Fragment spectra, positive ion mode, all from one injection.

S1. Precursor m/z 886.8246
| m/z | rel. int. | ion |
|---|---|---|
| 886.8261 | 999 | C57H108NO5+ (precursor) |
| 589.5546 | 388 | C39H73O3+ |
| 869.7980 | 309 | C57H105O5+ |
| 591.5715 | 301 | C39H75O3+ |
| 587.5384 | 215 | C39H71O3+ |
| 599.5032 | 91 |  |
| 563.5403 | 71 | C37H71O3+ |
| 615.5753 | 60 |  |
| 613.5574 | 45 | C41H73O3+ |
| 537.5242 | 36 | C35H69O3+ |
| 617.5865 | 22 | C41H77O3+ |
| 627.5342 | 21 |  |
| 561.5310 | 16 |  |
| 571.4764 | 13 |  |
| 565.5663 | 13 |  |
| 851.7776 | 12 |  |
| 641.5922 | 11 |  |
| 601.5247 | 10 |  |
| 261.2226 | 9 |  |
| 559.5231 | 8 |  |
| 601.5038 | 7 |  |
| 559.5013 | 6 |  |
| 613.5995 | 6 |  |
| 835.5488 | 6 |  |
| 629.5716 | 5 |  |
| 585.5360 | 5 |  |
Tentative composition C57H108NO5+. Retention 654 s.

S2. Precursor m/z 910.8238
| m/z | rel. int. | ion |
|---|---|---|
| 910.8227 | 999 | C59H108NO5+ (precursor) |
| 565.5558 | 492 | C37H73O3+ |
| 893.7924 | 111 | C59H105O5+ |
| 637.5525 | 82 | C43H73O3+ |
| 609.5253 | 39 | C41H69O3+ |
| 623.5029 | 27 |  |
| 580.5361 | 26 |  |
| 311.2372 | 25 | C22H31O+ |
| 651.5312 | 16 |  |
| 579.5331 | 16 |  |
| 625.5204 | 10 |  |
| 59.0620 | 9 |  |
| 293.2246 | 9 |  |
| 871.7717 | 5 |  |
| 665.5891 | 5 |  |
Likely formula C59H104O5 ([M+NH4]+, ion C59H108NO5+). Class: Glycerolipids. Retention 656 s.

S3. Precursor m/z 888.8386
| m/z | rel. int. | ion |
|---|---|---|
| 888.8373 | 999 | C57H110NO5+ (precursor) |
| 591.5706 | 416 | C39H75O3+ |
| 593.5861 | 334 | C39H77O3+ |
| 871.8075 | 241 | C57H107O5+ |
| 589.5554 | 206 | C39H73O3+ |
| 615.5690 | 200 | C41H75O3+ |
| 617.5884 | 118 | C41H77O3+ |
| 601.5181 | 89 |  |
| 587.5396 | 84 | C39H71O3+ |
| 565.5549 | 72 | C37H73O3+ |
| 573.4861 | 70 |  |
| 619.6050 | 24 | C41H79O3+ |
| 563.5403 | 19 | C37H71O3+ |
| 575.5093 | 15 |  |
| 643.5981 | 14 |  |
| 631.5614 | 12 |  |
| 561.5234 | 10 |  |
| 603.5410 | 10 |  |
| 853.8107 | 9 |  |
| 629.5413 | 8 |  |
| 645.6157 | 6 |  |
| 261.2220 | 5 |  |
Tentative composition C57H110NO5+. Retention 667 s.

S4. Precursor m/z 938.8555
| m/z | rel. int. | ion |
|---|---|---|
| 938.8453 | 999 | C61H112NO5+ (precursor) |
| 593.5855 | 545 | C39H77O3+ |
| 921.8276 | 115 | C61H109O5+ |
| 637.5528 | 76 | C43H73O3+ |
| 665.5848 | 75 | C45H77O3+ |
| 651.5320 | 29 |  |
| 311.2369 | 26 | C22H31O+ |
| 591.5706 | 22 | C39H75O3+ |
| 623.5035 | 22 |  |
| 293.2262 | 10 |  |
| 935.8466 | 6 |  |
| 617.5859 | 5 |  |
Likely formula C61H108O5 ([M+NH4]+, ion C61H112NO5+). Class: Glycerolipids. Retention 668 s.

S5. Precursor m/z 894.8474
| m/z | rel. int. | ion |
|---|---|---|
| 894.8496 | 999 | C56H112NO6+ (precursor) |
| 607.5679 | 252 | C39H75O4+ |
| 579.5333 | 135 | C37H71O4+ |
| 594.5791 | 58 | C38H76NO3+ |
| 859.7133 | 50 |  |
| 829.6617 | 43 |  |
| 595.5860 | 42 |  |
| 593.5748 | 36 |  |
| 877.8377 | 27 |  |
| 621.5998 | 19 |  |
| 592.5828 | 18 |  |
| 877.7341 | 15 |  |
| 549.5577 | 14 | C37H73O2+ |
| 606.5474 | 13 |  |
| 620.6071 | 9 |  |
| 619.6064 | 9 |  |
| 596.6039 | 8 |  |
| 623.6176 | 8 |  |
| 828.6594 | 8 |  |
| 565.5539 | 7 |  |
| 847.6700 | 7 |  |
| 567.5530 | 6 |  |
| 891.9958 | 6 |  |
| 622.6122 | 6 |  |
| 576.3758 | 6 |  |
| 834.8304 | 5 |  |
| 834.9528 | 5 |  |
| 620.5834 | 5 |  |
| 859.7686 | 5 |  |
The ion is C56H112NO6+. Class: Glycerolipids. Retention 675 s.

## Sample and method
Organism or sample type: Mus musculus
Study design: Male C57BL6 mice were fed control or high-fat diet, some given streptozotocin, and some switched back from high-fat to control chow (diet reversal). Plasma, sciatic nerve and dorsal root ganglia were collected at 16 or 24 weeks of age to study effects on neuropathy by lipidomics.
Strain: C57BL/6
Treatment: high-fat diet plus streptozotocin, diet reversed to control
Material: plasma
Time: 24 weeks of age
Dataset: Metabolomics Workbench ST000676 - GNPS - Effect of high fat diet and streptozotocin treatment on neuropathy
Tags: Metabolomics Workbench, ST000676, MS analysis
